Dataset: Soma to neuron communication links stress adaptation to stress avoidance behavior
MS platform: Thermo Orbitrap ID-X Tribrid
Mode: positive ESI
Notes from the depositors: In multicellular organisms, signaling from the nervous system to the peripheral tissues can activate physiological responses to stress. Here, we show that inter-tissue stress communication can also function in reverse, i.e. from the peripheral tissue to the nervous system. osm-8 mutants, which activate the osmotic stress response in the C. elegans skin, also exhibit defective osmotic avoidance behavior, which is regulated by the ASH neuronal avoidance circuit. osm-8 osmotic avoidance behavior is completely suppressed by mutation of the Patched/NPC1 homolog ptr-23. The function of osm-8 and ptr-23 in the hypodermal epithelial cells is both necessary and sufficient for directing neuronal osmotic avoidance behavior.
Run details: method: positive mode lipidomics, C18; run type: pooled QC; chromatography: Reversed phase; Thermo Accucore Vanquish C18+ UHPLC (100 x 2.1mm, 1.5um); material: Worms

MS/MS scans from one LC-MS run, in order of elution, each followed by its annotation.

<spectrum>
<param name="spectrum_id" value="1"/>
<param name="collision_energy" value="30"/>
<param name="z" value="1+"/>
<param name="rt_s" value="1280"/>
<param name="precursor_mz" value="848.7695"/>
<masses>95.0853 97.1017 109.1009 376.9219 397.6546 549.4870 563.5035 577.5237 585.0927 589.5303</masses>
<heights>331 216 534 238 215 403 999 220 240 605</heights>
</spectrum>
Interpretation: C53H102NO6+; most likely C53H98O6 as [M+NH4]+. No structure assigned. Estimated probability 0.94.
Peaks: 563.5035 C36H67O4+; 549.4870 C35H65O4+; 109.1009 C8H13+; 97.1017 C7H13+; 95.0853 C7H11+

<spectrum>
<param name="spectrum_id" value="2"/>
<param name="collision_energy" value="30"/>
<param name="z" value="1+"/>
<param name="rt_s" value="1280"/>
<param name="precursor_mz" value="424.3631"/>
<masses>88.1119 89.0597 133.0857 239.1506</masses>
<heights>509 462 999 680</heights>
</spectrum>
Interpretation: The ion is C22H50NO6+. Estimated probability 0.98.

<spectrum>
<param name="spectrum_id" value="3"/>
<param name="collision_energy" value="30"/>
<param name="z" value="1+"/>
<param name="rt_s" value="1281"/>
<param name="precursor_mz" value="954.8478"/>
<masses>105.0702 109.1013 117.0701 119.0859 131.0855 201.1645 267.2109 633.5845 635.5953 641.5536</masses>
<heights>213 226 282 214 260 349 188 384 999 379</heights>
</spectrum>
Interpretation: The ion is C61H112NO6+. Likely class: Glycerolipids. Estimated probability 0.97.
Peaks: 635.5953 C41H79O4+; 633.5845 C44H75NO+•; 267.2109 C20H27+; 131.0855 C10H11+; 119.0859 C9H11+; 117.0701 C9H9+; 109.1013 C8H13+; 105.0702 C8H9+

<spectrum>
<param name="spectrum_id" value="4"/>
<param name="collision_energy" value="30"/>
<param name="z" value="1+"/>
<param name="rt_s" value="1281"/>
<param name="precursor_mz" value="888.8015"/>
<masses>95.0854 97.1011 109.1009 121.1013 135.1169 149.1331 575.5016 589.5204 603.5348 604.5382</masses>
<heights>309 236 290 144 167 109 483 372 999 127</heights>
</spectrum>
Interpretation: Level 3: TG 53:3 | C56H102O6 | [M+NH4]+.
Peaks: 603.5348 C39H71O4+; 575.5016 C37H67O4+; 149.1331 C11H17+; 135.1169 C10H15+; 121.1013 C9H13+; 109.1009 C8H13+; 97.1011 C7H13+; 95.0854 C7H11+

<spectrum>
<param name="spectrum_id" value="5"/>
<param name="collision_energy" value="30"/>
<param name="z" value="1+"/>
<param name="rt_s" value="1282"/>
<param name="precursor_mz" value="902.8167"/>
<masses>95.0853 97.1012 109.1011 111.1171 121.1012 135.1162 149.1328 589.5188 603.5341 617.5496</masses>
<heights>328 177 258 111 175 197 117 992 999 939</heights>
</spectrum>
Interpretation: triacylglycerol; TG 54:3; C57H104O6; [M+NH4]+.
Peaks: 617.5496 C40H73O4+; 603.5341 C39H71O4+; 589.5188 C38H69O4+; 149.1328 C11H17+; 135.1162 C10H15+; 121.1012 C9H13+; 111.1171 C8H15+; 109.1011 C8H13+; 97.1012 C7H13+; 95.0853 C7H11+

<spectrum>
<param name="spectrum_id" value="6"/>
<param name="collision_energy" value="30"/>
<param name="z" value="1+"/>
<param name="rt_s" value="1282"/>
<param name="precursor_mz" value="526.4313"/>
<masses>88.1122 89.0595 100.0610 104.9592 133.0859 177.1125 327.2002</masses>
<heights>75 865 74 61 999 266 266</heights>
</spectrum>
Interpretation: C27H60NO8+; most likely C27H56O8 as [M+NH4]+. No structure assigned. Likely class: Organooxygen compounds. Estimated probability 0.98.
Structure candidates for C27H56O8 [M+NH4]+, most likely first: CCCCCCCCCCCCCOCCOCCOCCOCCOCCOCCOCCO, p=0.19; CCCCCCCCCCCC(C)OCCOCCOCCOCCOCCOCCOCCO (in silico), p=0.10; other, p=0.71
Peaks: 327.2002 C14H31O8+

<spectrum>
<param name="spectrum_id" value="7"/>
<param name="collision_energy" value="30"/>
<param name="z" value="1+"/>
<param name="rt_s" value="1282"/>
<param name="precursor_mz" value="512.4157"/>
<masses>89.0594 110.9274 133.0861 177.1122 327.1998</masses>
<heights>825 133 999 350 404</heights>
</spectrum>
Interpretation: C26H58NO8+; most likely C26H54O8 as [M+NH4]+. No structure assigned. Likely class: Organooxygen compounds. Estimated probability 0.96.
Structure candidates for C26H54O8 [M+NH4]+, most likely first: Dodecylheptaglycol, CCCCCCCCCCCCOCCOCCOCCOCCOCCOCCOCCO, p=0.30; CCCCCCCCCCC(C)OCCOCCOCCOCCOCCOCCOCCO (in silico), p=0.05; other, p=0.65
Peaks: 327.1998 C14H31O8+; 177.1122 C8H17O4+; 133.0861 C6H13O3+; 89.0594 C4H9O2+

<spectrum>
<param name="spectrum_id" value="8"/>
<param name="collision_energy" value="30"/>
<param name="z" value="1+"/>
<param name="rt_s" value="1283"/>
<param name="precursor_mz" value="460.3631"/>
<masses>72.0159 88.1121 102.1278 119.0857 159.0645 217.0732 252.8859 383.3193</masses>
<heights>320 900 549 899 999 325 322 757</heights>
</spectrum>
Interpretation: The ion is C25H50NO6+. Estimated probability 0.96.
Peaks: 159.0645 C7H11O4+; 119.0857 C9H11+

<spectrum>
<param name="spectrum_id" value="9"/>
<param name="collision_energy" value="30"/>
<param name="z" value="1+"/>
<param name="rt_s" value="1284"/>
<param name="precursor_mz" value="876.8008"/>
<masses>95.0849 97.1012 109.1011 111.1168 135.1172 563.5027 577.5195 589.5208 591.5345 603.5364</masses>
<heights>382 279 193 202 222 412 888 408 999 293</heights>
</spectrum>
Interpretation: [M+NH4]+ of TG 52:2, C55H102O6 (rule-based lipid annotation).
Peaks: 591.5345 C38H71O4+; 577.5195 C37H69O4+; 563.5027 C36H67O4+; 135.1172 C10H15+; 111.1168 C8H15+; 109.1011 C8H13+; 97.1012 C7H13+; 95.0849 C7H11+

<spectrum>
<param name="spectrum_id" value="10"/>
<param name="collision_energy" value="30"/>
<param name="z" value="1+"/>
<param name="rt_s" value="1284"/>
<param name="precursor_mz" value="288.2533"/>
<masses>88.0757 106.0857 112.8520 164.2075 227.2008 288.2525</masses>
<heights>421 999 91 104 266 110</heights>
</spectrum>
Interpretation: [M+H]+ of C16H33NO3: Lauryl diethanolamide, CCCCCCCCCCCC(=O)N(CCO)CCO, or an isomer much like it. Likely class: Fatty Acyls. Estimated probability 0.99.
Structure candidates for C16H33NO3 [M+H]+, most likely first: Lauryl diethanolamide, CCCCCCCCCCCC(=O)N(CCO)CCO, p=0.16; other, p=0.84
Peaks: 288.2525 precursor; 227.2008 C14H27O2+; 106.0857 C4H12NO2+; 88.0757 C4H10NO+

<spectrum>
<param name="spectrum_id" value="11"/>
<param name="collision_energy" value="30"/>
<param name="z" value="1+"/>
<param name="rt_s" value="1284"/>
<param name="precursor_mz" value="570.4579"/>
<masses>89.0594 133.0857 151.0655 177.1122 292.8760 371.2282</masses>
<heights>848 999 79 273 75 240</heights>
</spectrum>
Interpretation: C29H64NO9+; most likely C29H60O9 as [M+NH4]+. No structure assigned. Likely class: Organooxygen compounds. Estimated probability 0.95.
Structure candidates for C29H60O9 [M+NH4]+, most likely first: CCCCCCCCCCCC(C)OCCOCCOCCOCCOCCOCCOCCOCCO, p=0.26; CCCCCCCCCCCCCOCCOCCOCCOCCOCCOCCOCCOCCO, p=0.14; CCCCCCCCCCC(CC)OCCOCCOCCOCCOCCOCCOCCOCCO (in silico), p=0.04; CCCCCCC(CCCCCC)OCCOCCOCCOCCOCCOCCOCCOCCO (in silico), p=0.03; other, p=0.53
Peaks: 177.1122 C8H17O4+; 133.0857 C6H13O3+; 89.0594 C4H9O2+

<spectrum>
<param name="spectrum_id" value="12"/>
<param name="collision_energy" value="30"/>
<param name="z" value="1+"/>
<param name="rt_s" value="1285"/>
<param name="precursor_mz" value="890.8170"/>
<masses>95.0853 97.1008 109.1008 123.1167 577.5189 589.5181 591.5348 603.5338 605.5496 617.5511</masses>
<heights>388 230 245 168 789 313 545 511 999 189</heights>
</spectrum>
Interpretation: Lipid: TG 53:2 (C56H104O6, [M+NH4]+).
Peaks: 617.5511 C40H73O4+; 605.5496 C39H73O4+; 603.5338 C39H71O4+; 591.5348 C38H71O4+; 589.5181 C38H69O4+; 577.5189 C37H69O4+; 123.1167 C9H15+; 109.1008 C8H13+; 97.1008 C7H13+; 95.0853 C7H11+

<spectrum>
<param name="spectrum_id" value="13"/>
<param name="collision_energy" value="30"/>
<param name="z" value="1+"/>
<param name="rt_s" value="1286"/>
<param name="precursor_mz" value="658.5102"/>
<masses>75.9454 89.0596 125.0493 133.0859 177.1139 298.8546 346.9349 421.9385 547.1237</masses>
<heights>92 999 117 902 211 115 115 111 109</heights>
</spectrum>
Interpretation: The ion is C33H72NO11+. Likely class: Organooxygen compounds. Estimated probability 0.95.
Peaks: 177.1139 C11H15NO+•; 133.0859 C6H13O3+; 89.0596 C4H9O2+

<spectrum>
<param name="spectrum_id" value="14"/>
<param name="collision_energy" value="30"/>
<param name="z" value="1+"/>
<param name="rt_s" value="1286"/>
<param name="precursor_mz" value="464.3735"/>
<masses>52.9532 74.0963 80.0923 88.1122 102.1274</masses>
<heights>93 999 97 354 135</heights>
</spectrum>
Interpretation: The ion is C28H50NO4+. Estimated probability 0.98.
Peaks: 102.1274 C6H16N+; 88.1122 C5H14N+; 74.0963 C4H12N+

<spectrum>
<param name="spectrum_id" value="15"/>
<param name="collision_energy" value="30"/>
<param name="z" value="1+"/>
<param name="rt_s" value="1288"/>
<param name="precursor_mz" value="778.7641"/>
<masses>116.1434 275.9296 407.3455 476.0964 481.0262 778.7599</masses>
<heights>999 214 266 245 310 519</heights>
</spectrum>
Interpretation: Unknown.

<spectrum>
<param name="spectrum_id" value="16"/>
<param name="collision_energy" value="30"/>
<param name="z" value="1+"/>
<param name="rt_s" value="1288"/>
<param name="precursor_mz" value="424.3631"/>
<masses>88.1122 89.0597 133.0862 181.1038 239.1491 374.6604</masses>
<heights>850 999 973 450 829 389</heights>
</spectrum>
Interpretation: The ion is C22H50NO6+. Likely class: Organooxygen compounds. Estimated probability 0.98.
Peaks: 239.1491 C10H23O6+

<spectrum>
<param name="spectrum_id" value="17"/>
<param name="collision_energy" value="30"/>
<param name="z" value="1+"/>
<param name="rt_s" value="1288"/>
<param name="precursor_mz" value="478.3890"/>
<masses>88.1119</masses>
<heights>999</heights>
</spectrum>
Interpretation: The ion is C29H52NO4+. Likely class: Steroids and steroid derivatives. Estimated probability 0.93.
Peaks: 88.1119 C5H14N+

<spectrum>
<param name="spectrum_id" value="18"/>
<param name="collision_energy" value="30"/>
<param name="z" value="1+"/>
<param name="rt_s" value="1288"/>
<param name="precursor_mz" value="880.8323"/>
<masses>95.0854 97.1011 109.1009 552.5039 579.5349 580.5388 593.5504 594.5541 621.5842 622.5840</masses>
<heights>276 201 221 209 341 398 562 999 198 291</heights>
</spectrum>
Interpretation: Lipid: TG 52:0 (C55H106O6, [M+NH4]+). Only the total of carbons and double bonds is known.
Peaks: 593.5504 C38H73O4+; 579.5349 C37H71O4+; 109.1009 C8H13+; 97.1011 C7H13+; 95.0854 C7H11+

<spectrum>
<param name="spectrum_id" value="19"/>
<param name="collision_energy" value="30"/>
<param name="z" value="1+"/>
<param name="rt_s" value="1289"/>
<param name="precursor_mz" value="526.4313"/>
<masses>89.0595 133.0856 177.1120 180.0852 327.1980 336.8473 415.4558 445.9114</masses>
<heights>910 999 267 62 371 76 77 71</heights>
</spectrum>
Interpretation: C27H60NO8+; most likely C27H56O8 as [M+NH4]+. No structure assigned. Likely class: Organooxygen compounds. Estimated probability 0.97.
Structure candidates for C27H56O8 [M+NH4]+, most likely first: CCCCCCCCCCCCCOCCOCCOCCOCCOCCOCCOCCO, p=0.19; CCCCCCCCCCCC(C)OCCOCCOCCOCCOCCOCCOCCO (in silico), p=0.10; other, p=0.71

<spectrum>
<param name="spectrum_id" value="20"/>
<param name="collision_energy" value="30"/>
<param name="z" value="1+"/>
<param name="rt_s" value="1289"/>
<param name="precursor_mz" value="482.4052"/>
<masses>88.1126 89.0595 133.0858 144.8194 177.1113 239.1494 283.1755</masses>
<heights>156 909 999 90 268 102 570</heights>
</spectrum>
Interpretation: C25H56NO7+; most likely C25H52O7 as [M+NH4]+. No structure assigned. Likely class: Organooxygen compounds. Estimated probability 0.93.
Structure candidates for C25H52O7 [M+NH4]+, most likely first: CCCCCCCCCCCCCOCCOCCOCCOCCOCCOCCO, p=0.28; CCCCCCCCCCCC(C)OCCOCCOCCOCCOCCOCCO (in silico), p=0.06; other, p=0.66
Peaks: 283.1755 C12H27O7+; 239.1494 C10H23O6+

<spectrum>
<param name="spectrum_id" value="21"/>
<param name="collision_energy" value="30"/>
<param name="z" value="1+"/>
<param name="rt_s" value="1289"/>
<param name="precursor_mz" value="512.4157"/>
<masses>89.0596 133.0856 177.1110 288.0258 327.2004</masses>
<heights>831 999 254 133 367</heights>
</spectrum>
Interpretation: C26H58NO8+; most likely C26H54O8 as [M+NH4]+. No structure assigned. Likely class: Organooxygen compounds. Estimated probability 0.96.
Structure candidates for C26H54O8 [M+NH4]+, most likely first: Dodecylheptaglycol, CCCCCCCCCCCCOCCOCCOCCOCCOCCOCCOCCO, p=0.30; CCCCCCCCCCC(C)OCCOCCOCCOCCOCCOCCOCCO (in silico), p=0.05; other, p=0.65
Peaks: 327.2004 C14H31O8+; 177.1110 C8H17O4+; 133.0856 C6H13O3+; 89.0596 C4H9O2+

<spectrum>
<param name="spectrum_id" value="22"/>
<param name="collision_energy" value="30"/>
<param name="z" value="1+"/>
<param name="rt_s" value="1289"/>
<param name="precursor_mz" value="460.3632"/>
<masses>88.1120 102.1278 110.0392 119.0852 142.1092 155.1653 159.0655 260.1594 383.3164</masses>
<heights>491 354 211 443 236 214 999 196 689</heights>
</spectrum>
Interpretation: The ion is C25H50NO6+. Estimated probability 0.96.
Peaks: 159.0655 C7H11O4+; 119.0852 C9H11+

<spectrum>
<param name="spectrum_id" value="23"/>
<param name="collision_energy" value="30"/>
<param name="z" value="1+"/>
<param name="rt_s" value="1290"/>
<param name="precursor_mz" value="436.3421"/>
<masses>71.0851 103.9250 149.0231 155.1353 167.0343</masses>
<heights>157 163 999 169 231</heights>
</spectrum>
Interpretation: The ion is C26H46NO4+. Likely class: Benzene and substituted derivatives. Estimated probability 0.96.
Structure candidates for C26H42O4 [M+NH4]+, most likely first: Dinonyl phthalate, CCCCCCCCCOC(=O)c1ccccc1C(=O)OCCCCCCCCC, p=0.18; Octyl decyl phthalate, CCCCCCCCCCOC(=O)c1ccccc1C(=O)OCCCCCCCC, p=0.06; 2-octadecoxycarbonylbenzoic acid, CCCCCCCCCCCCCCCCCCOC(=O)c1ccccc1C(=O)O, p=0.06; other, p=0.70
Peaks: 167.0343 C8H7O4+; 149.0231 C8H5O3+; 71.0851 C5H11+

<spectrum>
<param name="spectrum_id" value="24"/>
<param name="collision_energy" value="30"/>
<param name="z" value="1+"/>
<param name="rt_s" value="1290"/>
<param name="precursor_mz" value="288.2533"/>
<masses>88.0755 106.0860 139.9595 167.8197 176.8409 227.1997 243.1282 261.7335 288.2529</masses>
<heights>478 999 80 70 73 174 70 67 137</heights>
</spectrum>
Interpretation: [M+H]+ of C16H33NO3: Lauryl diethanolamide, CCCCCCCCCCCC(=O)N(CCO)CCO, or an isomer much like it. Likely class: Fatty Acyls. Estimated probability 0.97.
Structure candidates for C16H33NO3 [M+H]+, most likely first: Lauryl diethanolamide, CCCCCCCCCCCC(=O)N(CCO)CCO, p=0.16; other, p=0.84
Peaks: 288.2529 precursor; 227.1997 C14H27O2+; 106.0860 C4H12NO2+; 88.0755 C4H10NO+

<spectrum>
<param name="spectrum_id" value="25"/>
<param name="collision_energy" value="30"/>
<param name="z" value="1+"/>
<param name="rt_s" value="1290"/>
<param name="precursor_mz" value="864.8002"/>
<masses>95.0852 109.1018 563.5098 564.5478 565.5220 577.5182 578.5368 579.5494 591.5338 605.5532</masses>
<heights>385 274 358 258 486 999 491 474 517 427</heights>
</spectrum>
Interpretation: C54H106NO6+; most likely C54H102O6 as [M+NH4]+. No structure assigned. Likely class: Glycerolipids. Estimated probability 0.90.
Peaks: 591.5338 C38H71O4+; 577.5182 C37H69O4+; 109.1018 C8H13+; 95.0852 C7H11+

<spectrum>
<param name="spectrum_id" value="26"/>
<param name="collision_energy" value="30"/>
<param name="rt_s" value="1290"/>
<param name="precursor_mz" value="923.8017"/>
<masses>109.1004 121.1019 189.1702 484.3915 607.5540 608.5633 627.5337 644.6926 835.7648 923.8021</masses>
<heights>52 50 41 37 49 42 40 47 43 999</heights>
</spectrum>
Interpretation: No confident match or formula.

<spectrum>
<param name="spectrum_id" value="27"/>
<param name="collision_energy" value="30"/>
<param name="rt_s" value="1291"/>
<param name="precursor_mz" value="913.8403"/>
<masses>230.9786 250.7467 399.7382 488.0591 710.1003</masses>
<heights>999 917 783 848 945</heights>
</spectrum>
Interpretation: Not annotated.

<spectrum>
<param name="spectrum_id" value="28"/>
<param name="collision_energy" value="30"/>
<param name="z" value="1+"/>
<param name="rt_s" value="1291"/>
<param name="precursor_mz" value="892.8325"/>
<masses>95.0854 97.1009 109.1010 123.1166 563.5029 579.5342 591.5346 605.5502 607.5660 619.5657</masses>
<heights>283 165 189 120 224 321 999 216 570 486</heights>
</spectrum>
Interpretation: Level 3: TG 53:1 | C56H106O6 | [M+NH4]+.
Peaks: 619.5657 C40H75O4+; 607.5660 C39H75O4+; 605.5502 C39H73O4+; 591.5346 C38H71O4+; 579.5342 C37H71O4+; 563.5029 C36H67O4+; 123.1166 C9H15+; 109.1010 C8H13+; 97.1009 C7H13+; 95.0854 C7H11+

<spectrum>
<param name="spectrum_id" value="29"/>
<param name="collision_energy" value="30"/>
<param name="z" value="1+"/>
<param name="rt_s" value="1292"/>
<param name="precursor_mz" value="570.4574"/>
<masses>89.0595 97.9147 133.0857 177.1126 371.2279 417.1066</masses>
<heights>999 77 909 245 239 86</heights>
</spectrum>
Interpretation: C29H64NO9+; most likely C29H60O9 as [M+NH4]+. No structure assigned. Estimated probability 0.95.
Structure candidates for C29H60O9 [M+NH4]+, most likely first: CCCCCCCCCCCC(C)OCCOCCOCCOCCOCCOCCOCCOCCO, p=0.26; CCCCCCCCCCCCCOCCOCCOCCOCCOCCOCCOCCOCCO, p=0.14; CCCCCCCCCCC(CC)OCCOCCOCCOCCOCCOCCOCCOCCO (in silico), p=0.04; CCCCCCC(CCCCCC)OCCOCCOCCOCCOCCOCCOCCOCCO (in silico), p=0.03; other, p=0.53
Peaks: 371.2279 C16H35O9+; 177.1126 C8H17O4+; 133.0857 C6H13O3+; 89.0595 C4H9O2+

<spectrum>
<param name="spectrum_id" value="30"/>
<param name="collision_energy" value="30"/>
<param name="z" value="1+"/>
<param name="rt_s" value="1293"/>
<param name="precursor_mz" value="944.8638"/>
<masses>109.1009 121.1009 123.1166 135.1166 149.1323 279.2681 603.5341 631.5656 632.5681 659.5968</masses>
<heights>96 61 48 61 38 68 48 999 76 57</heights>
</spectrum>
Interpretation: triacylglycerol; TG 57:3; C60H110O6; [M+NH4]+. Sum composition; the individual chains are not resolved.
Peaks: 659.5968 C43H79O4+; 631.5656 C41H75O4+; 603.5341 C39H71O4+; 279.2681 C19H35O+; 135.1166 C10H15+; 123.1166 C9H15+; 121.1009 C9H13+; 109.1009 C8H13+
